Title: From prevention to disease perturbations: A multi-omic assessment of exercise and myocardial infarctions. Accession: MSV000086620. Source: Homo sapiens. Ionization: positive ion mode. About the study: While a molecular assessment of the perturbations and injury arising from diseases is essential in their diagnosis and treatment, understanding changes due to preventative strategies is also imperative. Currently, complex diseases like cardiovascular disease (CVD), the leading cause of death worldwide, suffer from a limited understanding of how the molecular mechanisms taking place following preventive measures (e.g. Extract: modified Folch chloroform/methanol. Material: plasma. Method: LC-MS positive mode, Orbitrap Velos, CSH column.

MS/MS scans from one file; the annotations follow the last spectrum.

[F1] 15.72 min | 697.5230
strong (>30%): 638.4526 [C34H66NNaO6P+ loss of C3H9N] 514.4594
medium (5-30%): 639.4557 515.4628 146.9819 [C2H5NaO4P+]
weak (<5%): 697.5266 [C37H75N2NaO6P+ precursor] 492.4780 474.4673
[F2] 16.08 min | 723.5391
strong (>30%): 664.4681 [C36H68NNaO6P+ loss of C3H9N] 541.4782 540.4755
medium (5-30%): 665.4715 146.9819 [C2H5NaO4P+]
weak (<5%): 723.5424 [C39H77N2NaO6P+ precursor] 542.4794 518.4940 500.4832
[F3] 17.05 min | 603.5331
strong (>30%): 603.5345 [C39H71O4+ precursor] 109.1011 [C8H13+] 95.0853 [C7H11+]
medium (5-30%): 267.2682 [C18H35O+] 263.2371 [C18H31O+] 137.1326 [C10H17+] 135.1169 [C10H15+] 133.1012 [C10H13+] 123.1168 [C9H15+] 121.1011 [C9H13+] 111.1167 [C8H15+] 107.0854 [C8H11+] 97.1009 [C7H13+] 93.0697 [C7H9+]
[F4] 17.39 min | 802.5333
strong (>30%): 619.4687 146.9816 [C2H5NaO4P+]
medium (5-30%): 743.4610 [C41H69NaO8P+ loss of C3H9N] 597.4866 313.2736 [C19H37O3+]
weak (<5%): 802.5354 [C44H78NNaO8P+ precursor] 503.3336 502.3290 487.2215 [C25H37NaO6P+] 441.2369 184.0732
[F5] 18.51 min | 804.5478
strong (>30%): 621.4852 146.9816 [C2H5NaO4P+]
medium (5-30%): 745.4780 [C41H71NaO8P+ loss of C3H9N] 599.5010 313.2743 [C19H37O3+]
weak (<5%): 674.0884 638.1298 621.8696 513.2382 489.2378 [C25H39NaO6P+] 355.4053 315.1091 304.8690 295.6861
[F6] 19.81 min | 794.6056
strong (>30%): 184.0730 [C5H15NO4P+]
medium (5-30%): 611.4995 [C33H72O7P+ loss of C13H13N] 589.5189 [C38H69O4+] 146.9815
weak (<5%): 735.4911 454.5135 360.8067 356.3292 236.7510 169.1467 138.1374 124.9993
[F7] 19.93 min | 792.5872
strong (>30%): 184.0745
medium (5-30%): 733.5957 732.5757 651.6062 [C45H79O2+ loss of CH4NO5P] 526.3663 [C29H53NO5P+]
weak (<5%): 731.6108 612.7377 506.3788
[F8] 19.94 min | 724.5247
strong (>30%): 364.2609 [C18H39NO4P+] 362.2773 361.2737 [C23H37O3+] 266.2843 [C18H36N+]
medium (5-30%): 365.2642 203.1795 [C15H23+] 133.1012 [C10H13+] 129.0546 [C6H9O3+] 121.1010 [C9H13+] 119.0855 [C9H11+] 105.0697 [C8H9+] 95.0852 [C7H11+] 93.0696 [C7H9+] 91.0539 [C7H7+]

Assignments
F1 (697.5230): Lipid SM 32:1;O2 (C37H75N2O6P, [M+Na]+); chains and positions are not fixed.
F2 (723.5391): Likely formula C39H77N2O6P ([M+Na]+, ion C39H77N2NaO6P+). Likely class: Sphingolipids.
F3 (603.5331): Likely formula C39H72O5 ([M+H-H2O]+, ion C39H71O4+). Likely class: Glycerolipids.
F4 (802.5333): Likely formula C44H78NO8P ([M+Na]+, ion C44H78NNaO8P+). Likely class: Glycerophospholipids.
F5 (804.5478): Likely formula C44H80NO8P ([M+Na]+, ion C44H80NNaO8P+).
F6 (794.6056): Likely formula C46H84NO7P ([M+H]+, ion C46H85NO7P+).
F7 (792.5872): Lipid: PC O-38:6 (C46H82NO7P, [M+H]+).
F8 (724.5247): The ion is C41H75NO7P+. Likely class: Glycerophospholipids.
